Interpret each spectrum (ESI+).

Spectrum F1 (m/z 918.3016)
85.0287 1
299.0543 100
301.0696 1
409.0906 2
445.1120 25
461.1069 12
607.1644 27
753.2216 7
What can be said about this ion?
No annotation. Observed at 371 s.

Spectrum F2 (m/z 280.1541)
50.9792 1
69.0567 2
88.0396 68 C3H6NO2+ (C12H16O2 lost)
103.8963 1
116.0709 1
131.0493 2
132.0806 2
144.1017 73 C7H14NO2+ (C8H8O2 lost)
149.0593 1
177.0544 4 C10H9O3+ (C5H13NO lost)
178.0858 8 C10H12NO2+ (C5H10O2 lost)
188.1429 7 C13H18N+ (C2H4O4 lost)
234.1485 32 C14H20NO2+ (CH2O2 lost)
280.1537 100 precursor
Best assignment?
The ion is C15H22NO4+. Class: Carboxylic acids and derivatives. (p = 1.00). Observed at 374 s.

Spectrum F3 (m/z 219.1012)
129.0696 1
131.0854 5 C10H11+ (C3H4O3 lost)
141.0695 2 C11H9+ (C2H6O3 lost)
157.0646 4 C11H9O+ (C2H6O2 lost)
159.0801 11 C11H11O+ (C2H4O2 lost)
169.0642 3 C12H9O+ (CH6O2 lost)
174.0672 7 C11H10O2+•
175.0749 4 C11H11O2+ (C2H4O lost)
186.0674 2
187.0749 4 C12H11O2+ (CH4O lost)
189.0907 42 C12H13O2+ (CH2O lost)
191.1063 5 C12H15O2+ (CO lost)
201.0905 16 C13H13O2+ (H2O lost)
219.1011 100 precursor
Best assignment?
The ion is C13H15O3+. (p = 1.00). Observed at 376 s.

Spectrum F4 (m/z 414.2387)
70.0655 2 C4H8N+
86.0964 1
134.0965 7 C9H12N+
146.0966 2 C10H12N+
147.0437 26 C9H7O2+
193.1326 5 C11H17N2O+
218.1171 48 C13H16NO2+ (C10H16N2O2 lost)
219.1492 7 C13H19N2O+ (C10H13NO3 lost)
232.1805 3 C14H22N3+ (C9H10O4 lost)
250.1911 14 C14H24N3O+ (C9H8O3 lost)
378.2167 9 C23H28N3O2+ (2 H2O lost)
383.1950 10
396.2274 19 C23H30N3O3+ (H2O lost)
414.2382 100 precursor
Annotation?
The ion is C23H32N3O4+. (p = 0.95). Observed at 395 s.

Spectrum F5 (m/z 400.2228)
67.9874 3
70.0655 2
72.0812 16 C4H10N+
120.0810 3
147.0438 100 C9H7O2+
149.1074 2
218.1173 4 C13H16NO2+ (C9H14N2O2 lost)
219.1482 7 C13H19N2O+ (C9H11NO3 lost)
222.1592 3
236.1752 49 C13H22N3O+ (C9H8O3 lost)
254.1861 3
273.1590 2
382.2116 33 C22H28N3O3+ (H2O lost)
400.2224 34 precursor
What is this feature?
The ion is C22H30N3O4+. (p = 0.93). Observed at 398 s.

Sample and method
Organism: Solanum asperum
Acquired on: Q Exactive Plus
Preparation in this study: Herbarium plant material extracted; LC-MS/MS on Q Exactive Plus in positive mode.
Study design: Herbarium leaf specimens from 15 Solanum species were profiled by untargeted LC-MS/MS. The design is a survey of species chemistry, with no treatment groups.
Sample: material: herbarium plant specimen; method: positive mode, Q Exactive Plus
Title: RFA Herbarium Solanum samples 2018
